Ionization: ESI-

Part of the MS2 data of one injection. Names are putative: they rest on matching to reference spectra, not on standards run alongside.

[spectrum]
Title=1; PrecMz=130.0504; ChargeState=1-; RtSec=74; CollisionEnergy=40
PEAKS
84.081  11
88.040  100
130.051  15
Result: Ion formula C5H8NO3-; adduct and structure open. Likely class: Carboxylic acids and derivatives. Possibly formed in the source. Confidence 0.99.
Peak formulas, by exact mass: 88.040 = C3H6NO2- (loss of C2H2O) | 130.051 = C5H8NO3- precursor

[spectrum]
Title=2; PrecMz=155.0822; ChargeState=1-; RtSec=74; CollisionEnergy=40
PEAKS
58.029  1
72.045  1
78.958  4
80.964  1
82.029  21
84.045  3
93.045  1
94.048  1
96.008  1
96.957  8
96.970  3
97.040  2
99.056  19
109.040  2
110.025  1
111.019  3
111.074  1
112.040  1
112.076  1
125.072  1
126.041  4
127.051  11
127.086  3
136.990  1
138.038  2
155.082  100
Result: C7H11N2O2-; most likely C7H12N2O2 as [M-H]-. No structure assigned. Likely class: Carboxylic acids and derivatives. Confidence 0.98.
Peak formulas, by exact mass: 58.029 = C2H4NO- (loss of C5H7NO) | 72.045 = C3H6NO- (loss of C4H5NO) | 82.029 = C4H4NO- (loss of C3H7NO) | 84.045 = C4H6NO- (loss of C3H5NO) | 93.045 = C5H5N2- (loss of C2H6O2) | 96.008 = C4H2NO2- (loss of C3H9N) | 97.040 = C4H5N2O- (loss of C3H6O) | 99.056 = C4H7N2O- (loss of C3H4O) | 109.040 = C5H5N2O- (loss of C2H6O) | 110.025 = C5H4NO2- (loss of C2H7N) | 111.019 = C4H3N2O2- (loss of C3H8) | 112.076 = C6H10NO- (loss of HNCO) | 125.072 = C6H9N2O- (loss of CH2O) | 127.051 = C5H7N2O2- (loss of C2H4) | 127.086 = C6H11N2O- (loss of CO) | 155.082 = C7H11N2O2- precursor
Possible structures for C7H12N2O2 [M-H]- (probability): 48% N-ethyl-5-oxopyrrolidine-2-carboxamide, CCNC(=O)C1CCC(=O)N1 | 4% 1-ethyl-3-methylpiperazine-2,5-dione, CCN1CC(=O)NC(C)C1=O | 48% other

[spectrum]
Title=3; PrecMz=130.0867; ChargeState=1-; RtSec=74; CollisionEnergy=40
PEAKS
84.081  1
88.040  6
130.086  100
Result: Ion formula C6H12NO2-; adduct and structure open. Possibly formed in the source. Confidence 1.00.
Peak formulas, by exact mass: 84.081 = C5H10N- (loss of CH2O2) | 88.040 = C3H6NO2- (loss of C3H6) | 130.086 = C6H12NO2- precursor

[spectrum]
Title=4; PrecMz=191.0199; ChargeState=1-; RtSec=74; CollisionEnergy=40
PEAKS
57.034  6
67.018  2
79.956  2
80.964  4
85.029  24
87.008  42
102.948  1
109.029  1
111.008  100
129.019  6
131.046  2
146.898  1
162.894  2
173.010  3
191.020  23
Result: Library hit: Citric acid; C6H8O7; [M-H]-; O=C(O)CC(O)(CC(=O)O)C(=O)O.
Peak formulas, by exact mass: 57.034 = C3H5O- (loss of C3H2O6) | 85.029 = C4H5O2- (loss of C2H2O5) | 87.008 = C3H3O3- (loss of C3H4O4) | 111.008 = C5H3O3- (loss of CH4O4) | 129.019 = C5H5O4- (loss of CH2O3)

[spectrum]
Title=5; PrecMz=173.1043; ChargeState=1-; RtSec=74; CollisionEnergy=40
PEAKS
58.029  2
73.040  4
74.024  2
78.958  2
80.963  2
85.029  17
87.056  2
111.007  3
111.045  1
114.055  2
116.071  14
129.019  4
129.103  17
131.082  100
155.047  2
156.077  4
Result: C6H13N4O2-; most likely C6H14N4O2 as [M-H]-. No structure assigned. Confidence 0.99.
Peak formulas, by exact mass: 85.029 = C4H5O2- (loss of C2H8N4) | 116.071 = C5H10NO2- (loss of CH3N3) | 131.082 = C5H11N2O2- (loss of CH2N2) | 156.077 = C6H10N3O2- (loss of NH3)
Possible structures for C6H14N4O2 [M-H]- (probability): 46% Arginine, NC(N)=NCCCC(N)C(=O)O | 54% other

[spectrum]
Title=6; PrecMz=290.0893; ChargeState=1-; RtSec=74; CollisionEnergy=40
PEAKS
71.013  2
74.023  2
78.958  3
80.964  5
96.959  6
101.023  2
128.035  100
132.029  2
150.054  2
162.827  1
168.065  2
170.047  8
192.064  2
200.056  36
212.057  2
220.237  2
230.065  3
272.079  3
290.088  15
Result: C11H16NO8-; most likely C11H17NO8 as [M-H]-. No structure assigned. Likely class: Carboxylic acids and derivatives. Confidence 0.98.
Peak formulas, by exact mass: 128.035 = C5H6NO3- (loss of C6H10O5) | 200.056 = C8H10NO5- (loss of C3H6O3) | 290.088 = C11H16NO8- precursor
Possible structures for C11H17NO8 [M-H]- (probability): 30% N-Fructosyl pyroglutamate, O=C(O)C1CCC(=O)N1CC1(O)OC(CO)C(O)C1O | 17% O=C(O)C1CCC(=O)N1CC1(O)OCC(O)C(O)C1O | 5% O=C(CN1C(=O)CCC1C(=O)O)C(O)C(O)C(O)CO | 48% other

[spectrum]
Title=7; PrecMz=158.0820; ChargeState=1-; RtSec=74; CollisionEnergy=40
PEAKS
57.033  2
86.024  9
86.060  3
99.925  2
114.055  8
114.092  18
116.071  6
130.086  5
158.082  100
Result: Ion formula C7H12NO3-; adduct and structure open. Confidence 1.00.
Peak formulas, by exact mass: 57.033 = C3H5O- (loss of C4H7NO2) | 86.024 = C3H4NO2- (loss of C4H8O) | 86.060 = C4H8NO- (loss of C3H4O2) | 114.055 = C5H8NO2- (loss of C2H4O) | 114.092 = C6H12NO- (loss of CO2) | 116.071 = C5H10NO2- (loss of C2H2O) | 130.086 = C6H12NO2- (loss of CO) | 158.082 = C7H12NO3- precursor

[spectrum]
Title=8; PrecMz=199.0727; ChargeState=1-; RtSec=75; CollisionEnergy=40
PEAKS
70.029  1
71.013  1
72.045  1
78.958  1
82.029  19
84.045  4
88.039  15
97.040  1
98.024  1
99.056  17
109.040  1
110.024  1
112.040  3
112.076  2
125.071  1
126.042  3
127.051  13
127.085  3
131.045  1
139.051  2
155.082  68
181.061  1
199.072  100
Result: Ion formula C8H11N2O4-; adduct and structure open. Confidence 1.00.
Peak formulas, by exact mass: 82.029 = C4H4NO- (loss of C4H7NO3) | 84.045 = C4H6NO- (loss of C4H5NO3) | 88.039 = C3H6NO2- (loss of C5H5NO2) | 99.056 = C4H7N2O- (loss of C4H4O3) | 112.040 = C5H6NO2- (loss of C3H5NO2) | 127.051 = C5H7N2O2- (loss of C3H4O2) | 155.082 = C7H11N2O2- (loss of CO2) | 199.072 = C8H11N2O4- precursor

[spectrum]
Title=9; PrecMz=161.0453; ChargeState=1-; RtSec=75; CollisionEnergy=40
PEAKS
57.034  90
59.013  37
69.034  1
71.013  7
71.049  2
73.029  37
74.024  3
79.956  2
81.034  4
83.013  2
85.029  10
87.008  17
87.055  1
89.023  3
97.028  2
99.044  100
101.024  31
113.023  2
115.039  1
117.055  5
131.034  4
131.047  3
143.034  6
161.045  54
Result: [M-H]-, C6H10O5, OC(=O)CC(C)(O)CC(=O)O, Meglutol [level 2].
Peak formulas, by exact mass: 57.034 = C3H5O- (loss of C3H4O4) | 59.013 = C2H3O2- acetate or sugar cross-ring ion | 73.029 = C3H5O2- (loss of C3H4O3) | 99.044 = C5H7O2- (loss of CH2O3) | 101.024 = C4H5O3- (loss of C2H4O2) | 117.055 = C5H9O3- (loss of CO2) | 161.045 = C6H9O5- precursor

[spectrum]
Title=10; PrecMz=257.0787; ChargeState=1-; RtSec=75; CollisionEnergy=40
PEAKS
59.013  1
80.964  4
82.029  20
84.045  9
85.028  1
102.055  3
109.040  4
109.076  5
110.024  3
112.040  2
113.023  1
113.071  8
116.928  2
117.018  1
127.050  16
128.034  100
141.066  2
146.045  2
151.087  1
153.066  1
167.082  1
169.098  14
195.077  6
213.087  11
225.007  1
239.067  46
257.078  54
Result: Ion formula C10H13N2O6-; adduct and structure open. Confidence 1.00.
Peak formulas, by exact mass: 82.029 = C4H4NO- (loss of C6H9NO5) | 84.045 = C4H6NO- (loss of C6H7NO5) | 109.040 = C5H5N2O- (loss of C5H8O5) | 109.076 = C6H9N2- (loss of C4H4O6) | 113.071 = C5H9N2O- (loss of C5H4O5) | 127.050 = C5H7N2O2- (loss of C5H6O4) | 128.034 = C5H6NO3- (loss of C5H7NO3) | 169.098 = C8H13N2O2- (loss of C2O4) | 195.077 = C9H11N2O3- (loss of CH2O3) | 213.087 = C9H13N2O4- (loss of CO2) | 239.067 = C10H11N2O5- (loss of H2O) | 257.078 = C10H13N2O6- precursor

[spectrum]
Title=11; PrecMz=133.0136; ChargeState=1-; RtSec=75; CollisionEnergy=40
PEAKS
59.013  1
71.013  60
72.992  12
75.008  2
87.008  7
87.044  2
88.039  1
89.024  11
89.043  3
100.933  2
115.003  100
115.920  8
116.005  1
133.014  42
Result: Neutral formula C4H6O5 ([M-H]-); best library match Malic acid, SMILES O=C(O)CC(O)C(=O)O.
Peak formulas, by exact mass: 71.013 = C3H3O2- (loss of CH2O3) | 72.992 = C2HO3- (loss of C2H4O2) | 87.008 = C3H3O3- (loss of CH2O2) | 89.024 = C3H5O3- (loss of CO2) | 115.003 = C4H3O4- (loss of H2O) | 133.014 = C4H5O5- precursor

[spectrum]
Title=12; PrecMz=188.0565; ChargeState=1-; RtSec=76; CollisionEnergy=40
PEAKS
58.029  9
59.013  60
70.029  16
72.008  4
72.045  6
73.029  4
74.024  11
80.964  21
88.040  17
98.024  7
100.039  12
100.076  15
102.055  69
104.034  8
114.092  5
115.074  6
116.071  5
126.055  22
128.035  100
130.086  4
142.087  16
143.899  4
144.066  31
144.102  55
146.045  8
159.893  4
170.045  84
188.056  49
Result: [M-H]- of C7H11NO5. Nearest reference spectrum N-acetyl-dl-glutamic acid, CC(O)=NC(CCC(=O)O)C(=O)O; the fit is partial, so an isomer is as likely.
Peak formulas, by exact mass: 58.029 = C2H4NO- (loss of C5H6O4) | 59.013 = C2H3O2- (loss of C5H7NO3) | 74.024 = C2H4NO2- (loss of C5H6O3) | 98.024 = C4H4NO2- (loss of C3H6O3) | 100.039 = C4H6NO2- (loss of C3H4O3) | 100.076 = C5H10NO- (loss of C2O4) | 102.055 = C4H8NO2- (loss of C3H2O3) | 126.055 = C6H8NO2- (loss of CH2O3) | 128.035 = C5H6NO3- (loss of C2H4O2) | 144.066 = C6H10NO3- (loss of CO2) | 146.045 = C5H8NO4- (loss of C2H2O) | 170.045 = C7H8NO4- (loss of H2O) | 188.056 = C7H10NO5- precursor

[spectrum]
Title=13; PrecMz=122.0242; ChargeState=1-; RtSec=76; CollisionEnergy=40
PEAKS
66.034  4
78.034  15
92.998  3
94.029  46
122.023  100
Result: C6H4NO2-; most likely C6H5NO2 as [M-H]-. No structure assigned. Confidence 0.99.
Peak formulas, by exact mass: 66.034 = C4H4N- (loss of C2O2) | 78.034 = C5H4N- (loss of CO2) | 94.029 = C5H4NO- (loss of CO) | 122.023 = C6H4NO2- precursor
Possible structures for C6H5NO2 [M-H]- (probability): 24% Isonicotinic acid, O=C(O)c1ccncc1 | 10% nicotinic acid, O=C(O)c1cccnc1 | 10% 1,4-dihydrofuro[3,4-b]pyrrol-6-one, O=C1OCc2cc[nH]c21 | 6% 2-hydroxy-4-iminocyclohexa-2,5-dien-1-one, N=C1C=CC(=O)C(O)=C1 | 5% 1H-pyrrole-2,5-dicarbaldehyde, O=Cc1ccc(C=O)[nH]1 | 45% other

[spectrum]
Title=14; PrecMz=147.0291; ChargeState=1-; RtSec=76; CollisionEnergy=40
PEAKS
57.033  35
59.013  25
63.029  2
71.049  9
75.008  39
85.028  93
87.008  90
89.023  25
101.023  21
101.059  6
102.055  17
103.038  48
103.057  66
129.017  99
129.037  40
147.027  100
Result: Tentative: 3-Hydroxyglutaric acid (C5H8O5, [M-H]-), O=C(O)CC(O)CC(=O)O, or a close isomer. The spectrum does not separate it from Citramalic acid (CC(O)(CC(=O)O)C(=O)O).
Peak formulas, by exact mass: 57.033 = C3H5O- (loss of C2H2O4) | 59.013 = C2H3O2- (loss of C3H4O3) | 85.028 = C4H5O2- (loss of CH2O3) | 87.008 = C3H3O3- (loss of C2H4O2) | 101.023 = C4H5O3- (loss of CH2O2) | 103.038 = C4H7O3- (loss of CO2) | 129.017 = C5H5O4- (loss of H2O) | 147.027 = C5H7O5- precursor

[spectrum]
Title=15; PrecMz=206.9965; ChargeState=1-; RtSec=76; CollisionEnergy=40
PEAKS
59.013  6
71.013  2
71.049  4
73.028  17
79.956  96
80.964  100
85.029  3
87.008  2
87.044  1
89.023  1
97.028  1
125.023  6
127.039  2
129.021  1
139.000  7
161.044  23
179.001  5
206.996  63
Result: C6H7O6S-; most likely C6H8O6S as [M-H]-. No structure assigned. Confidence 0.94.
Peak formulas, by exact mass: 59.013 = C2H3O2- (loss of C4H4O4S) | 73.028 = C3H5O2- (loss of C3H2O4S) | 80.964 = HO3S- (loss of C6H6O3) | 125.023 = C6H5O3- (loss of H2O3S) | 179.001 = C5H7O5S- (loss of CO) | 206.996 = C6H7O6S- precursor
Possible structures for C6H8O6S [M-H]- (probability): 31% hydroxy-[5-(hydroxymethyl)furan-2-yl]methanesulfonic acid, O=S(=O)(O)C(O)c1ccc(CO)o1 | 5% 2-(2,5-dioxooxolan-3-yl)ethanesulfonic acid, O=C1CC(CCS(=O)(=O)O)C(=O)O1 | 5% (4-methyl-2,5-dioxooxolan-3-yl)methanesulfonic acid, CC1C(=O)OC(=O)C1CS(=O)(=O)O | 3% 4.5-Dimethyl-3-hydroxy-2,5-dihydrofuran-2-one sulfate, CC1=C(OS(=O)(=O)O)C(=O)OC1C | 56% other

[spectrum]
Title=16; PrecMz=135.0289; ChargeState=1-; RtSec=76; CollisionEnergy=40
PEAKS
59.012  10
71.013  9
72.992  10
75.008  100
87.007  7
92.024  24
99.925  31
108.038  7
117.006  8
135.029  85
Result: Ion formula C4H7O5-; adduct and structure open. Confidence 1.00.
Peak formulas, by exact mass: 59.012 = C2H3O2- (loss of C2H4O3) | 71.013 = C3H3O2- (loss of CH2O2 + H2O) | 72.992 = C2HO3- (loss of C2H6O2) | 75.008 = C2H3O3- (loss of C2H4O2) | 87.007 = C3H3O3- (loss of CH4O2) | 135.029 = C4H7O5- precursor

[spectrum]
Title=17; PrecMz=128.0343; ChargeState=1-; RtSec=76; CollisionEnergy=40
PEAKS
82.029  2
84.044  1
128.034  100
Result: Ion formula C5H6NO3-; adduct and structure open. Likely class: Carboxylic acids and derivatives. Confidence 1.00.
Peak formulas, by exact mass: 82.029 = C4H4NO- (loss of CH2O2) | 84.044 = C4H6NO- (loss of CO2) | 128.034 = C5H6NO3- precursor

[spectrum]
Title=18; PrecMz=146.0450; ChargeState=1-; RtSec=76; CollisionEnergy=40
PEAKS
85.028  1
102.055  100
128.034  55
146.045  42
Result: glutamic acid, NC(CCC(=O)O)C(=O)O; C5H9NO4, [M-H]-. No standard was run. Likely class: Carboxylic acids and derivatives. Confidence 0.96.
Peak formulas, by exact mass: 102.055 = C4H8NO2- (loss of CO2) | 128.034 = C5H6NO3- (loss of H2O) | 146.045 = C5H8NO4- precursor
Possible structures for C5H9NO4 [M-H]- (probability): 96% glutamic acid, NC(CCC(=O)O)C(=O)O | 4% other

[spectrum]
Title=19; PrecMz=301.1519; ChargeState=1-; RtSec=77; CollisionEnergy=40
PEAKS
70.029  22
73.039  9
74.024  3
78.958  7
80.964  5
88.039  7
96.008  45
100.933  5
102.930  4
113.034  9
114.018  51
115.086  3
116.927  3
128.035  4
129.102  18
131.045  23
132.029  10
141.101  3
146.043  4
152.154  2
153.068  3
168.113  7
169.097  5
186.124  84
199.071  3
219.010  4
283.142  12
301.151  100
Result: Ion formula C12H21N4O5-; adduct and structure open. Confidence 1.00.
Peak formulas, by exact mass: 70.029 = C3H4NO- | 73.039 = C2H5N2O- | 88.039 = C3H6NO2- | 96.008 = C4H2NO2- | 113.034 = C4H5N2O2- (loss of C8H16N2O3) | 114.018 = C4H4NO3- (loss of C8H17N3O2) | 128.035 = C5H6NO3- (loss of C7H15N3O2) | 129.102 = C6H13N2O- (loss of C6H8N2O4) | 131.045 = C4H7N2O3- (loss of C8H14N2O2) | 132.029 = C4H6NO4- (loss of C8H15N3O) | 168.113 = C8H14N3O- (loss of C4H7NO4) | 169.097 = C8H13N2O2- (loss of C4H8N2O3) | 186.124 = C8H16N3O2- (loss of C4H5NO3) | 301.151 = C12H21N4O5- precursor

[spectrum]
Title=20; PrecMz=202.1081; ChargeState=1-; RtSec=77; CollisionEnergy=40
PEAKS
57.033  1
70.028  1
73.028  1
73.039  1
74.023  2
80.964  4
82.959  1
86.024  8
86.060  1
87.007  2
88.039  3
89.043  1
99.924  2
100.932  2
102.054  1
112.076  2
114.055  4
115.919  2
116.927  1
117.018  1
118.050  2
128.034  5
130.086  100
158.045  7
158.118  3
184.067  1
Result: Ion formula C9H16NO4-; adduct and structure open. Likely class: Carboxylic acids and derivatives. Confidence 1.00.
Peak formulas, by exact mass: 86.024 = C3H4NO2- (loss of C6H12O2) | 128.034 = C5H6NO3- (loss of C4H10O) | 130.086 = C6H12NO2- (loss of C3H4O2) | 158.045 = C6H8NO4- (loss of C3H8)
